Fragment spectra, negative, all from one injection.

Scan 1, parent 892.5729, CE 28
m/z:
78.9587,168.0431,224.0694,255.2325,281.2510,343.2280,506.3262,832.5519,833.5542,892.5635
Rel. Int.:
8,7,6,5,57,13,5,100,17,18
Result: Ion formula C49H83NO11P-; adduct and structure open. Class: Glycerophospholipids. Confidence 0.97. Observed at 7.3 min.
Peaks: 78.9587 O3P- | 168.0431 C4H11NO4P- | 224.0694 C7H15NO5P- | 255.2325 C16H31O2- | 343.2280 C22H31O3- | 506.3262 C25H49NO7P- | 832.5519 C47H79NO9P- (C2H4O2 lost) | 892.5635 C49H83NO11P- precursor

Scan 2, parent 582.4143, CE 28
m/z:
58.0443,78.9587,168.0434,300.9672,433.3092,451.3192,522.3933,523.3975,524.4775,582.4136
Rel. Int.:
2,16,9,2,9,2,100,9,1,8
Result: Ion formula C29H61NO8P-; adduct and structure open. Class: Glycerophospholipids. Confidence 0.99. Observed at 7.4 min.
Peaks: 78.9587 O3P- | 168.0434 C4H11NO4P- | 433.3092 C23H46O5P- | 522.3933 C27H57NO6P- (C2H4O2 lost) | 582.4136 C29H61NO8P- precursor

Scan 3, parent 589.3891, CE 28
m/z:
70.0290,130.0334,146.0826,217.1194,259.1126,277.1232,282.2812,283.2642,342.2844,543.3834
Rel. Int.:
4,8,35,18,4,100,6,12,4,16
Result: Ion formula C30H57N2O7S-; adduct and structure open. Class: Fatty Acyls. Confidence 0.98. Observed at 7.4 min.
Peaks: 70.0290 C3H4NO- | 130.0334 C5H8NOS- | 146.0826 C6H12NO3- | 217.1194 C9H17N2O4- | 282.2812 C18H36NO- | 283.2642 C18H35O2- | 543.3834 C29H55N2O5S- (CH2O2 lost)

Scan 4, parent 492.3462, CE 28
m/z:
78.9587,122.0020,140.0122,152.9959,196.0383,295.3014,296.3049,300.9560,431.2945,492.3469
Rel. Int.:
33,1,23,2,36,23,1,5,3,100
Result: Ion formula C25H51NO6P-; adduct and structure open. Class: Glycerophospholipids. Confidence 1.00. Observed at 7.4 min.
Peaks: 78.9587 O3P- | 140.0122 C2H7NO4P- | 152.9959 C3H6O5P- | 196.0383 C5H11NO5P- | 295.3014 C20H39O- | 431.2945 C23H44O5P- (C2H7NO lost) | 492.3469 C25H51NO6P- precursor

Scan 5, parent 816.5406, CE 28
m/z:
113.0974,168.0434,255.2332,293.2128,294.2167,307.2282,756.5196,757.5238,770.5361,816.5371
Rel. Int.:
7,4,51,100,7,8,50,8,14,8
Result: Ion formula C43H79NO11P-; adduct and structure open. Class: Glycerophospholipids. Confidence 0.99. Observed at 7.4 min.
Peaks: 113.0974 C7H13O- | 168.0434 C4H11NO4P- | 255.2332 C16H31O2- | 293.2128 C18H29O3- | 307.2282 C19H31O3- | 756.5196 C41H75NO9P- (C2H4O2 lost) | 770.5361 C42H77NO9P- (CH2O2 lost) | 816.5371 C43H79NO11P- precursor

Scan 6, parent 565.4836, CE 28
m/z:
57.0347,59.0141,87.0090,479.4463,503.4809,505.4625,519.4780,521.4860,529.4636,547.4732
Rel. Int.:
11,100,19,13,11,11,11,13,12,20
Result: Ion formula C35H65O5-; adduct and structure open. Class: Fatty Acyls. Confidence 0.99. Observed at 7.4 min.
Peaks: 57.0347 C3H5O- | 59.0141 C2H3O2- | 87.0090 C3H3O3- | 479.4463 C31H59O3- (C4H6O2 lost) | 505.4625 C33H61O3- (C2H4O2 lost) | 519.4780 C34H63O3- (CH2O2 lost) | 529.4636 C35H61O3- (2 H2O lost) | 547.4732 C35H63O4- (H2O lost)

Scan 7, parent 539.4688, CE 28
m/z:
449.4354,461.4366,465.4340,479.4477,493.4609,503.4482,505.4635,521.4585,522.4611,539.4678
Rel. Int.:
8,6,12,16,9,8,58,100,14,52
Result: Ion formula C33H63O5-; adduct and structure open. Confidence 0.98. Observed at 7.4 min.
Peaks: 449.4354 C30H57O2- (C3H6O3 lost) | 461.4366 C31H57O2- (C2H6O3 lost) | 479.4477 C31H59O3- (C2H4O2 lost) | 503.4482 C33H59O3- (2 H2O lost) | 521.4585 C33H61O4- (H2O lost) | 539.4678 C33H63O5- precursor

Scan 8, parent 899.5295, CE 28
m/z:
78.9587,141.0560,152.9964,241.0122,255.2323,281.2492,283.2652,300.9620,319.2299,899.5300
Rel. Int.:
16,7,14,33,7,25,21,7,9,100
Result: C47H80O14P-; most likely C47H81O14P as [M-H]-. No structure assigned. Class: Glycerophospholipids. Confidence 0.96. Observed at 7.5 min.
Peaks: 78.9587 O3P- | 141.0560 C7H9O3- | 152.9964 C3H6O5P- | 241.0122 C6H10O8P- | 281.2492 C18H33O2- | 283.2652 C18H35O2- | 899.5300 C47H80O14P- precursor

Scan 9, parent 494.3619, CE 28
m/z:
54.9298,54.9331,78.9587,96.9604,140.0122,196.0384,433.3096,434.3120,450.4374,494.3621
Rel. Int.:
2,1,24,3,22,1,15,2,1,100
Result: C25H53NO6P-; most likely C25H54NO6P as [M-H]-. No structure assigned. Confidence 0.97. Observed at 7.5 min.
Peaks: 78.9587 O3P- | 140.0122 C2H7NO4P- | 433.3096 C23H46O5P- (C2H7NO lost) | 494.3621 C25H53NO6P- precursor

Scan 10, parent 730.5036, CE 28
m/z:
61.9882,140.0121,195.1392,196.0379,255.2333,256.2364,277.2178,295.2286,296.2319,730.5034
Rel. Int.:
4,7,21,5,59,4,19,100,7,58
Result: Lipid PE 34:2;O (C39H74NO9P, [M-H]-); chains and positions are not fixed. Confidence 0.99. Observed at 7.5 min.
Peaks: 140.0121 C2H7NO4P- | 195.1392 C12H19O2- | 196.0379 C5H11NO5P- | 255.2333 C16H31O2- | 277.2178 C18H29O2- | 295.2286 C18H31O3- | 730.5034 C39H73NO9P- precursor

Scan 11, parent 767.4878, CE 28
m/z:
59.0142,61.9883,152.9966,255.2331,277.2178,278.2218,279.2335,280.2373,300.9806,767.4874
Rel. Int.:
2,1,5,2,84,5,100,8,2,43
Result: [M-H]- of PG 18:2_18:3, C42H73O10P (rule-based lipid annotation). Observed at 7.5 min.
Peaks: 152.9966 C3H6O5P- | 277.2178 C18H29O2- | 279.2335 C18H31O2- | 767.4874 C42H72O10P- precursor

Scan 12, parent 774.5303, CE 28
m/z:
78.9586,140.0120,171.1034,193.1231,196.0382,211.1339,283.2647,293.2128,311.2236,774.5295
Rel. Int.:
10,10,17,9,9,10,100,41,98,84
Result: Lipid PE 36:2;O2 (C41H78NO10P, [M-H]-); chains and positions are not fixed. Confidence 0.92. Observed at 7.5 min.
Peaks: 78.9586 O3P- | 140.0120 C2H7NO4P- | 171.1034 C9H15O3- | 193.1231 C12H17O2- | 196.0382 C5H11NO5P- | 211.1339 C12H19O3- | 283.2647 C18H35O2- | 293.2128 C18H29O3- | 311.2236 C18H31O4- | 774.5295 C41H77NO10P- precursor

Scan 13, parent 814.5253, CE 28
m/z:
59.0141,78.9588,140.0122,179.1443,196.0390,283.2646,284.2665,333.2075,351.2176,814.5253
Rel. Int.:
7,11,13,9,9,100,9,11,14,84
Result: C43H77NO11P-; most likely C43H78NO11P as [M-H]-. No structure assigned. Confidence 0.91. Observed at 7.5 min.
Peaks: 59.0141 C2H3O2- | 78.9588 O3P- | 140.0122 C2H7NO4P- | 179.1443 C12H19O- | 196.0390 C5H11NO5P- | 283.2646 C18H35O2- | 333.2075 C20H29O4- | 351.2176 C20H31O5- | 814.5253 C43H77NO11P- precursor

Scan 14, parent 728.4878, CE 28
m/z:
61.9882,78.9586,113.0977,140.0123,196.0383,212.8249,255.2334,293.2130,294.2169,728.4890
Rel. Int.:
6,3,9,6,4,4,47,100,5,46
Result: Lipid PE 34:3;O (C39H72NO9P, [M-H]-); chains and positions are not fixed. Confidence 0.94. Observed at 7.5 min.
Peaks: 113.0977 C7H13O- | 140.0123 C2H7NO4P- | 255.2334 C16H31O2- | 293.2130 C18H29O3- | 728.4890 C39H71NO9P- precursor

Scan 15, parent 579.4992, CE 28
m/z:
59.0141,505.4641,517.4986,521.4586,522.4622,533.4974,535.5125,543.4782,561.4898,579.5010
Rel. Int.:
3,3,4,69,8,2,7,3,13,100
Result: C36H67O5-; most likely C36H68O5 as [M-H]-. No structure assigned. Confidence 0.87. Observed at 7.5 min.
Peaks: 59.0141 C2H3O2- | 505.4641 C33H61O3- (C3H6O2 lost) | 517.4986 C35H65O2- (CH2O3 lost) | 521.4586 C33H61O4- (C3H6O lost) | 535.5125 C35H67O3- (CO2 lost) | 543.4782 C36H63O3- (2 H2O lost) | 561.4898 C36H65O4- (H2O lost) | 579.5010 C36H67O5- precursor

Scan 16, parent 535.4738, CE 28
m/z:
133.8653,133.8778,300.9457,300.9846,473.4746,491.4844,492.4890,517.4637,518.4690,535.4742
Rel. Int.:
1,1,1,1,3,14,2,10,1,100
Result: Ion formula C34H63O4-; adduct and structure open. Class: Fatty Acyls. Confidence 1.00. Observed at 7.5 min.
Peaks: 473.4746 C33H61O- (CH2O3 lost) | 491.4844 C33H63O2- (CO2 lost) | 517.4637 C34H61O3- (H2O lost) | 535.4742 C34H63O4- precursor

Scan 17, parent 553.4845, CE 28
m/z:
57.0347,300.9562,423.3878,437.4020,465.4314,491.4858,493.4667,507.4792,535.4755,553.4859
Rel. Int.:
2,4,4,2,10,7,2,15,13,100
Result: Ion formula C34H65O5-; adduct and structure open. Class: Fatty Acyls. Confidence 1.00. Observed at 7.5 min.
Peaks: 57.0347 C3H5O- | 437.4020 C28H53O3- | 465.4314 C30H57O3- (C4H8O2 lost) | 491.4858 C33H63O2- (CH2O3 lost) | 507.4792 C33H63O3- (CH2O2 lost) | 535.4755 C34H63O4- (H2O lost) | 553.4859 C34H65O5- precursor

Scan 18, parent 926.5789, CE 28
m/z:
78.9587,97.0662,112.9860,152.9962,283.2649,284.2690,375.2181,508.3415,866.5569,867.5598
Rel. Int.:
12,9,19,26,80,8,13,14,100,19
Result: Ion formula C49H85NO13P-; adduct and structure open. Class: Glycerophospholipids. Confidence 0.98. Observed at 7.5 min.
Peaks: 78.9587 O3P- | 97.0662 C6H9O- | 152.9962 C3H6O5P- | 283.2649 C18H35O2- | 375.2181 C22H31O5- | 508.3415 C25H51NO7P- | 866.5569 C47H81NO11P- (C2H4O2 lost)

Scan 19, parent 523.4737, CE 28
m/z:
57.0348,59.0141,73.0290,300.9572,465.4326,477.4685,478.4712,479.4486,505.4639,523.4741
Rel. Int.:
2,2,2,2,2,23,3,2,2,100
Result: Ion formula C33H63O4-; adduct and structure open. Confidence 1.00. Observed at 7.6 min.
Peaks: 57.0348 C3H5O- | 59.0141 C2H3O2- | 73.0290 C3H5O2- | 465.4326 C30H57O3- (C3H6O lost) | 477.4685 C32H61O2- (CH2O2 lost) | 479.4486 C31H59O3- (C2H4O lost) | 505.4639 C33H61O3- (H2O lost) | 523.4741 C33H63O4- precursor

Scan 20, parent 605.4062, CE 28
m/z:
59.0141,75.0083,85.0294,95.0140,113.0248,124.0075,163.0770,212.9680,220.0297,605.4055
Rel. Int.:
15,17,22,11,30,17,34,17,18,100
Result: C35H57O8-; most likely C35H58O8 as [M-H]-. No structure assigned. Confidence 0.92. Observed at 7.6 min.
Peaks: 59.0141 C2H3O2- | 75.0083 C2H3O3- | 85.0294 C4H5O2- | 95.0140 C5H3O2- | 113.0248 C5H5O3- | 163.0770 C10H11O2- | 605.4055 C35H57O8- precursor
Possible structures for C35H58O8 [M-H]- (probability): Cc1c(C)c2c(c(C)c1OC1OC(C(=O)O)C(O)C(O)C1O)CCC(C)(CCCC(C)CCCC(C)CCCC(C)C)O2 (in silico), p=19% | something else, p=81%

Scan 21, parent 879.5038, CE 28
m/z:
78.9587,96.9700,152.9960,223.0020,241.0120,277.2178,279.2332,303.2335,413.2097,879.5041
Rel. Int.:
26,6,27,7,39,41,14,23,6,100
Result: Fragments are those of a phosphatidylinositol. Mass fits PI 18:3_20:4, C47H77O13P, as [M-H]-. Observed at 7.6 min.
Peaks: 78.9587 O3P- | 96.9700 H2O4P- | 152.9960 C3H6O5P- | 223.0020 C6H8O7P- | 241.0120 C6H10O8P- | 277.2178 C18H29O2- | 279.2332 C18H31O2- | 303.2335 C20H31O2- | 413.2097 C21H34O6P- | 879.5041 C47H76O13P- precursor

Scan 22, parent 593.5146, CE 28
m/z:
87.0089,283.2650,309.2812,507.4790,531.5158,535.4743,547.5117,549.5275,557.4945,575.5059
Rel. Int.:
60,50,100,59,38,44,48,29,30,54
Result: Tentative composition C37H69O5-. Confidence 0.77. Observed at 7.7 min.
Peaks: 87.0089 C3H3O3- | 283.2650 C18H35O2- | 309.2812 C20H37O2- | 507.4790 C33H63O3- (C4H6O2 lost) | 531.5158 C36H67O2- (CH2O3 lost) | 535.4743 C34H63O4- (C3H6O lost) | 547.5117 C36H67O3- (CH2O2 lost) | 549.5275 C36H69O3- (CO2 lost) | 557.4945 C37H65O3- (2 H2O lost) | 575.5059 C37H67O4- (H2O lost)

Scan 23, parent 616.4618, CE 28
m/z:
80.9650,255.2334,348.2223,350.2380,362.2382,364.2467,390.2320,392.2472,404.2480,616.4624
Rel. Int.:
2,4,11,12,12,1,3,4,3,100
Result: The ion is best explained as C34H66NO6S-. Observed at 7.7 min.
Peaks: 80.9650 HO3S- | 255.2334 C16H31O2- | 348.2223 C17H34NO4S- | 350.2380 C17H36NO4S- | 362.2382 C18H36NO4S- | 390.2320 C19H36NO5S- | 392.2472 C19H38NO5S- | 404.2480 C20H38NO5S- | 616.4624 C34H66NO6S- precursor

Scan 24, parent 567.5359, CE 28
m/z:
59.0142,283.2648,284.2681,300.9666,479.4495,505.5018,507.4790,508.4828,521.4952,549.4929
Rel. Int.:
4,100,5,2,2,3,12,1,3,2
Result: Ion formula C36H71O4-; adduct and structure open. Confidence 0.99. Observed at 7.7 min.
Peaks: 283.2648 C18H35O2- | 507.4790 C33H63O3- (C3H8O lost)

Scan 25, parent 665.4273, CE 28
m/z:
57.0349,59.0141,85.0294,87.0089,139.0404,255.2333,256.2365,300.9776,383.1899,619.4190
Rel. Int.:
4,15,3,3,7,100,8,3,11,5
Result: Ion formula C37H61O10-; adduct and structure open. Confidence 0.95. Observed at 7.7 min.
Peaks: 57.0349 C3H5O- | 59.0141 C2H3O2- | 139.0404 C7H7O3- | 255.2333 C16H31O2-

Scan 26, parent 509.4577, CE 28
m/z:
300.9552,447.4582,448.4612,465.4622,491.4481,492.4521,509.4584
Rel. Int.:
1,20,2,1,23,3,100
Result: C32H61O4-; most likely C32H62O4 as [M-H]-. No structure assigned. Class: Fatty Acyls. Confidence 0.97. Observed at 7.7 min.
Peaks: 447.4582 C31H59O- (CH2O3 lost) | 491.4481 C32H59O3- (H2O lost) | 509.4584 C32H61O4- precursor
Possible structures for C32H62O4 [M-H]- (probability): dotriacontanedioic acid, O=C(O)CCCCCCCCCCCCCCCCCCCCCCCCCCCCCCC(=O)O, p=30% | 15,16-dimethyltriacontanedioic acid, CC(CCCCCCCCCCCCCC(=O)O)C(C)CCCCCCCCCCCCCC(=O)O, p=4% | something else, p=66%

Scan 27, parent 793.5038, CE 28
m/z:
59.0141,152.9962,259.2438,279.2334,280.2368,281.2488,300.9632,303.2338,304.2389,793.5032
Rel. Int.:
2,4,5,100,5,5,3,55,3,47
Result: Lipid: PG 18:2_20:4 (C44H75O10P, [M-H]-). Observed at 7.7 min.
Peaks: 152.9962 C3H6O5P- | 259.2438 C19H31- | 279.2334 C18H31O2- | 281.2488 C18H33O2- | 303.2338 C20H31O2- | 793.5032 C44H74O10P- precursor

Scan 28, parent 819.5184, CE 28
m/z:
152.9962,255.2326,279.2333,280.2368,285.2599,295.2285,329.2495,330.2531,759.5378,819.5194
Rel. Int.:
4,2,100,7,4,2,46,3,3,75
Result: Fragments are those of a phosphatidylglycerol (or its isomer BMP). Mass fits PG 18:2_22:5, C46H77O10P, as [M-H]-. Observed at 7.7 min.
Peaks: 152.9962 C3H6O5P- | 279.2333 C18H31O2- | 329.2495 C22H33O2- | 819.5194 C46H76O10P- precursor

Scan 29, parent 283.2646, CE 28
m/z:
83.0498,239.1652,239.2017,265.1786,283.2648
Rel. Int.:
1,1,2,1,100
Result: Ion formula C18H35O2-; adduct and structure open. Class: Fatty Acyls. May be an in-source fragment. Confidence 0.99. Observed at 7.7 min.
Peaks: 83.0498 C5H7O- | 239.2017 C15H27O2- (C3H8 lost) | 283.2648 C18H35O2- precursor

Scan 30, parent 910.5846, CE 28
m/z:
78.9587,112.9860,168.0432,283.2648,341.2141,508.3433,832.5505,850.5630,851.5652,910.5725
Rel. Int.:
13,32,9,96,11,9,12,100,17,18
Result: Ion formula C49H85NO12P-; adduct and structure open. Class: Glycerophospholipids. Confidence 0.98. Observed at 7.7 min.
Peaks: 78.9587 O3P- | 168.0432 C4H11NO4P- | 283.2648 C18H35O2- | 341.2141 C22H29O3- | 832.5505 C47H79NO9P- (C2H6O3 lost) | 850.5630 C47H81NO10P- (C2H4O2 lost) | 910.5725 C49H85NO12P- precursor

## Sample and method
Organism or sample type: Mus musculus
Acquired on: Thermo Q Exactive HF hybrid Orbitrap
Study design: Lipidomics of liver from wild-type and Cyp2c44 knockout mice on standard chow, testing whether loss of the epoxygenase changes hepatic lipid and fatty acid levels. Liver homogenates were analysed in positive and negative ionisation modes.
Medium: standard chow diet
Material: liver
Study: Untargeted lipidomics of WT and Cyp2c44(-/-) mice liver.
